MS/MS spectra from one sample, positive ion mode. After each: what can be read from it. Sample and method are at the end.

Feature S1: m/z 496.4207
Strong: 89.0595,133.0858,283.1751 [C12H27O7+]. Weak: 87.0439,177.1120,195.1225 [C8H19O5+],239.1489 [C10H23O6+].
ID: Ion C26H58NO7+, likely [M+NH4]+ of C26H54O7; structure open. Class: Organooxygen compounds. Confidence 0.92. Retention time: 820 s.
Structure candidates for C26H54O7 [M+NH4]+, most likely first: 3,6,9,12,15,18-Hexaoxadotriacontan-1-ol, CCCCCCCCCCCCCCOCCOCCOCCOCCOCCOCCO, p=30%; CCCCCCCCCCCCC(C)OCCOCCOCCOCCOCCOCCO (in silico), p=7%; other, p=63%

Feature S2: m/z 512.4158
Strong: 89.0595 [C4H9O2+],133.0858,327.2010 [C14H31O8+]. Weak: 87.0439,177.1121 [C8H17O4+],221.1384,239.1488 [C10H23O6+],283.1753 [C12H27O7+].
ID: Ion C26H58NO8+, likely [M+NH4]+ of C26H54O8; structure open. Class: Organooxygen compounds. Confidence 0.96. Retention time: 829 s.
Structure candidates for C26H54O8 [M+NH4]+, most likely first: Dodecylheptaglycol, CCCCCCCCCCCCOCCOCCOCCOCCOCCOCCOCCO, p=30%; CCCCCCCCCCC(C)OCCOCCOCCOCCOCCOCCOCCO (in silico), p=5%; other, p=65%

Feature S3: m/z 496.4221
Strong: 89.0596,133.0858,283.1749 [C12H27O7+]. Weak: 87.0440,177.1121,195.1226 [C8H19O5+],239.1488 [C10H23O6+].
ID: Ion C26H58NO7+, likely [M+NH4]+ of C26H54O7; structure open. Class: Organooxygen compounds. Confidence 0.92. Retention time: 816 s.
Structure candidates for C26H54O7 [M+NH4]+, most likely first: 3,6,9,12,15,18-Hexaoxadotriacontan-1-ol, CCCCCCCCCCCCCCOCCOCCOCCOCCOCCOCCO, p=30%; CCCCCCCCCCCCC(C)OCCOCCOCCOCCOCCOCCO (in silico), p=7%; other, p=63%

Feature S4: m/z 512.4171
Strong: 89.0595 [C4H9O2+],133.0857,327.2007 [C14H31O8+]. Weak: 87.0438,177.1120 [C8H17O4+],221.1382,239.1487 [C10H23O6+],283.1750 [C12H27O7+].
ID: Ion C26H58NO8+, likely [M+NH4]+ of C26H54O8; structure open. Class: Organooxygen compounds. Confidence 0.96. Retention time: 816 s.
Structure candidates for C26H54O8 [M+NH4]+, most likely first: Dodecylheptaglycol, CCCCCCCCCCCCOCCOCCOCCOCCOCCOCCOCCO, p=30%; CCCCCCCCCCC(C)OCCOCCOCCOCCOCCOCCOCCO (in silico), p=5%; other, p=65%

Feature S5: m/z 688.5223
Strong: 89.0594 [C4H9O2+],133.0856. Weak: 87.0438 [C4H7O2+],131.0700 [C6H11O3+],175.0961 [C8H15O4+],177.1118 [C8H17O4+],221.1380 [C10H21O5+],283.1747 [C12H27O7+],459.2797,503.3043 [C22H47O12+],688.5193 [C34H74NO12+ (precursor)].
ID: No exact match. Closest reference: Polidocanol, CCCCCCCCCCCCOCCOCCOCCOCCOCCOCCOCCOCCOCCO ([M+NH4]+ 600.4681), shifted by +88.0524 (+C4H8O2). Ion C34H74NO12+, neutral C34H70O12. The formula is firmer than the structure. Retention time: 816 s.

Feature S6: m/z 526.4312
Strong: 89.0595,133.0858,327.2011 [C14H31O8+]. Weak: 87.0439,177.1121,221.1384,239.1489 [C10H23O6+],283.1754 [C12H27O7+].
ID: Ion C27H60NO8+, likely [M+NH4]+ of C27H56O8; structure open. Class: Organooxygen compounds. Confidence 0.99. Retention time: 819 s.
Structure candidates for C27H56O8 [M+NH4]+, most likely first: CCCCCCCCCCCCCOCCOCCOCCOCCOCCOCCOCCO, p=19%; CCCCCCCCCCCC(C)OCCOCCOCCOCCOCCOCCOCCO (in silico), p=10%; other, p=71%

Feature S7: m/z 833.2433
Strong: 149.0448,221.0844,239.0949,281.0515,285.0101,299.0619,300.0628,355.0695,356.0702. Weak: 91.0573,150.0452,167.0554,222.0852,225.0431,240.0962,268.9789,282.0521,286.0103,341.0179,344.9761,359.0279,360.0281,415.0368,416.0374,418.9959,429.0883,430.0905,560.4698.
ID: No confident match or formula. Retention time: 824 s.

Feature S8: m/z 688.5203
Strong: 89.0595 [C4H9O2+],133.0857. Weak: 87.0439 [C4H7O2+],131.0699 [C6H11O3+],175.0962 [C8H15O4+],177.1120 [C8H17O4+],221.1382 [C10H21O5+],283.1752 [C12H27O7+],459.2790 [C20H43O11+],503.3045 [C22H47O12+],688.5233 [C34H74NO12+ (precursor)].
ID: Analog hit: Polidocanol | CCCCCCCCCCCCOCCOCCOCCOCCOCCOCCOCCOCCOCCO | [M+NH4]+ | delta +88.0524 | +C4H8O2. So [M+NH4]+ of C34H70O12. The formula is firmer than the structure. Retention time: 820 s.

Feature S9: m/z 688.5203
Strong: 89.0595 [C4H9O2+],133.0857. Weak: 87.0439 [C4H7O2+],131.0701 [C6H11O3+],175.0962 [C8H15O4+],177.1120 [C8H17O4+],221.1385 [C10H21O5+],283.1752 [C12H27O7+],459.2794 [C20H43O11+],503.3048 [C22H47O12+],688.5198 [C34H74NO12+ (precursor)].
ID: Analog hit: Polidocanol | CCCCCCCCCCCCOCCOCCOCCOCCOCCOCCOCCOCCOCCO | [M+NH4]+ | delta +88.0524 | +C4H8O2. So [M+NH4]+ of C34H70O12. Treat the relationship as a lead only. Retention time: 828 s.

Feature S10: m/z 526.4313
Strong: 89.0596,133.0858,327.2010 [C14H31O8+]. Weak: 87.0439,177.1121,221.1384,239.1490 [C10H23O6+],283.1752 [C12H27O7+].
ID: Ion C27H60NO8+, likely [M+NH4]+ of C27H56O8; structure open. Class: Organooxygen compounds. Confidence 0.99. Retention time: 823 s.
Structure candidates for C27H56O8 [M+NH4]+, most likely first: CCCCCCCCCCCCCOCCOCCOCCOCCOCCOCCOCCO, p=19%; CCCCCCCCCCCC(C)OCCOCCOCCOCCOCCOCCOCCO (in silico), p=10%; other, p=71%

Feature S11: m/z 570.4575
Strong: 89.0596 [C4H9O2+],133.0859,371.2278 [C16H35O9+]. Weak: 87.0440 [C4H7O2+],177.1122 [C8H17O4+],221.1387,283.1756 [C12H27O7+],327.2014 [C14H31O8+].
ID: Ion C29H64NO9+, likely [M+NH4]+ of C29H60O9; structure open. Class: Organooxygen compounds. Confidence 0.96. Retention time: 827 s.
Structure candidates for C29H60O9 [M+NH4]+, most likely first: CCCCCCCCCCCC(C)OCCOCCOCCOCCOCCOCCOCCOCCO, p=26%; CCCCCCCCCCCCCOCCOCCOCCOCCOCCOCCOCCOCCO, p=14%; CCCCCCCCCCC(CC)OCCOCCOCCOCCOCCOCCOCCOCCO (in silico), p=4%; CCCCCCC(CCCCCC)OCCOCCOCCOCCOCCOCCOCCOCCO (in silico), p=3%; other, p=53%

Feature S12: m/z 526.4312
Strong: 89.0595,133.0857,327.2008 [C14H31O8+]. Weak: 87.0439,177.1120,221.1383,239.1489 [C10H23O6+],283.1752 [C12H27O7+].
ID: Ion C27H60NO8+, likely [M+NH4]+ of C27H56O8; structure open. Class: Organooxygen compounds. Confidence 0.99. Retention time: 827 s.
Structure candidates for C27H56O8 [M+NH4]+, most likely first: CCCCCCCCCCCCCOCCOCCOCCOCCOCCOCCOCCO, p=19%; CCCCCCCCCCCC(C)OCCOCCOCCOCCOCCOCCOCCO (in silico), p=10%; other, p=71%

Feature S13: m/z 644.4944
Strong: 89.0595 [C4H9O2+],133.0858,459.2792 [C20H43O11+]. Weak: 87.0439 [C4H7O2+],131.0701,177.1121 [C8H17O4+],221.1384,283.1754,371.2272,415.2537,644.4954 [C32H70NO11+ (precursor)].
ID: Ion C32H70NO11+, likely [M+NH4]+ of C32H66O11; structure open. Class: Organooxygen compounds. Confidence 0.90. Retention time: 815 s.
Structure candidates for C32H66O11 [M+NH4]+, most likely first: CCCCCCCCCCCCOCCOCCOCCOCCOCCOCCOCCOCCOCCOCCO, p=37%; CC(C)CC(C)CC(CC(C)C)OCCOCCOCCOCCOCCOCCOCCOCCOCCOCCO, p=6%; CCCCCCCCCCC(C)OCCOCCOCCOCCOCCOCCOCCOCCOCCOCCO (in silico), p=4%; other, p=53%

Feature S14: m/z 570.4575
Strong: 89.0596 [C4H9O2+],133.0858,371.2275 [C16H35O9+]. Weak: 87.0439 [C4H7O2+],177.1121 [C8H17O4+],221.1384,283.1753 [C12H27O7+],327.2011.
ID: Ion C29H64NO9+, likely [M+NH4]+ of C29H60O9; structure open. Class: Organooxygen compounds. Confidence 0.96. Retention time: 818 s.
Structure candidates for C29H60O9 [M+NH4]+, most likely first: CCCCCCCCCCCC(C)OCCOCCOCCOCCOCCOCCOCCOCCO, p=26%; CCCCCCCCCCCCCOCCOCCOCCOCCOCCOCCOCCOCCO, p=14%; CCCCCCCCCCC(CC)OCCOCCOCCOCCOCCOCCOCCOCCO (in silico), p=4%; CCCCCCC(CCCCCC)OCCOCCOCCOCCOCCOCCOCCOCCO (in silico), p=3%; other, p=53%

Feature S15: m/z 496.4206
Strong: 89.0596,133.0859,283.1750 [C12H27O7+]. Weak: 87.0440,177.1121,195.1226 [C8H19O5+],239.1489 [C10H23O6+].
ID: Ion C26H58NO7+, likely [M+NH4]+ of C26H54O7; structure open. Class: Organooxygen compounds. Confidence 0.92. Retention time: 829 s.
Structure candidates for C26H54O7 [M+NH4]+, most likely first: 3,6,9,12,15,18-Hexaoxadotriacontan-1-ol, CCCCCCCCCCCCCCOCCOCCOCCOCCOCCOCCO, p=30%; CCCCCCCCCCCCC(C)OCCOCCOCCOCCOCCOCCO (in silico), p=7%; other, p=63%

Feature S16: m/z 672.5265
Strong: 89.0595 [C4H9O2+],133.0858,459.2798 [C20H43O11+]. Weak: 87.0439 [C4H7O2+],131.0701,177.1121 [C8H17O4+],221.1385,233.1538 [C15H21O2+],234.1571,283.1755,371.2276,415.2541,672.5225 [C34H74NO11+ (precursor)].
ID: Ion C34H74NO11+, likely [M+NH4]+ of C34H70O11; structure open. Class: Organooxygen compounds. Confidence 0.93. Retention time: 821 s.
Structure candidates for C34H70O11 [M+NH4]+, most likely first: CCCCCCCCCCCCCCOCCOCCOCCOCCOCCOCCOCCOCCOCCOCCO, p=28%; CCCCCCCCCCCCC(C)OCCOCCOCCOCCOCCOCCOCCOCCOCCOCCO (in silico), p=5%; other, p=67%

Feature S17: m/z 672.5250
Strong: 89.0596 [C4H9O2+],133.0858,459.2794 [C20H43O11+]. Weak: 87.0439 [C4H7O2+],131.0703,177.1121 [C8H17O4+],221.1385,283.1752,371.2275,415.2534,672.5237 [C34H74NO11+ (precursor)].
ID: Ion C34H74NO11+, likely [M+NH4]+ of C34H70O11; structure open. Class: Organooxygen compounds. Confidence 0.93. Retention time: 825 s.
Structure candidates for C34H70O11 [M+NH4]+, most likely first: CCCCCCCCCCCCCCOCCOCCOCCOCCOCCOCCOCCOCCOCCOCCO, p=28%; CCCCCCCCCCCCC(C)OCCOCCOCCOCCOCCOCCOCCOCCOCCOCCO (in silico), p=5%; other, p=67%

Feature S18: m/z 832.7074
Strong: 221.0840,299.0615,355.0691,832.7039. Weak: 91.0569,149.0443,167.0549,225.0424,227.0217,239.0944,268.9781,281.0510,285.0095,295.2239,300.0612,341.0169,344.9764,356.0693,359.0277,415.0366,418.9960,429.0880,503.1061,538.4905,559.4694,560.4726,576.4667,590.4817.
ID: Not annotated. Retention time: 822 s.

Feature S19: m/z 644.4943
Strong: 89.0595 [C4H9O2+],133.0857,459.2791 [C20H43O11+]. Weak: 87.0439 [C4H7O2+],131.0701 [C6H11O3+],177.1120 [C8H17O4+],221.1384 [C10H21O5+],283.1753 [C12H27O7+],371.2275 [C16H35O9+],415.2529 [C18H39O10+],644.4922 [C32H70NO11+ (precursor)].
ID: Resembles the [M+NH4]+ spectrum of Polidocanol (CCCCCCCCCCCCOCCOCCOCCOCCOCCOCCOCCOCCOCCO, m/z 600.4681); the precursor differs by +C2H4O. Ion C32H70NO11+, neutral C32H66O11. Treat the relationship as a lead only. Retention time: 828 s.

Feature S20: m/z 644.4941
Strong: 89.0596 [C4H9O2+],133.0858,459.2794 [C20H43O11+]. Weak: 87.0439 [C4H7O2+],131.0702 [C6H11O3+],177.1121 [C8H17O4+],221.1385 [C10H21O5+],283.1752 [C12H27O7+],371.2276 [C16H35O9+],415.2532 [C18H39O10+],644.4945 [C32H70NO11+ (precursor)].
ID: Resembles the [M+NH4]+ spectrum of Polidocanol (CCCCCCCCCCCCOCCOCCOCCOCCOCCOCCOCCOCCOCCO, m/z 600.4681); the precursor differs by +C2H4O. Formula C32H66O11, [M+NH4]+. Treat the relationship as a lead only. Retention time: 820 s.

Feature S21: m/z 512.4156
Strong: 89.0596 [C4H9O2+],133.0858,327.2011 [C14H31O8+]. Weak: 87.0439,177.1121 [C8H17O4+],221.1385,239.1489 [C10H23O6+],283.1753 [C12H27O7+].
ID: Ion C26H58NO8+, likely [M+NH4]+ of C26H54O8; structure open. Class: Organooxygen compounds. Confidence 0.96. Retention time: 824 s.
Structure candidates for C26H54O8 [M+NH4]+, most likely first: Dodecylheptaglycol, CCCCCCCCCCCCOCCOCCOCCOCCOCCOCCOCCO, p=30%; CCCCCCCCCCC(C)OCCOCCOCCOCCOCCOCCOCCO (in silico), p=5%; other, p=65%

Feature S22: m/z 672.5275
Strong: 89.0595 [C4H9O2+],133.0858,459.2795 [C20H43O11+]. Weak: 87.0439 [C4H7O2+],131.0701,177.1121 [C8H17O4+],221.1385,371.2281,415.2542,672.5222 [C34H74NO11+ (precursor)].
ID: Ion C34H74NO11+, likely [M+NH4]+ of C34H70O11; structure open. Class: Organooxygen compounds. Confidence 0.93. Retention time: 816 s.
Structure candidates for C34H70O11 [M+NH4]+, most likely first: CCCCCCCCCCCCCCOCCOCCOCCOCCOCCOCCOCCOCCOCCOCCO, p=28%; CCCCCCCCCCCCC(C)OCCOCCOCCOCCOCCOCCOCCOCCOCCOCCO (in silico), p=5%; other, p=67%

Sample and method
Species: Escherichia coli
Instrument: Orbitrap ID-X
Method: Orbitrap ID-X LC-MS/MS
Extract: methanol pellet extraction
Project: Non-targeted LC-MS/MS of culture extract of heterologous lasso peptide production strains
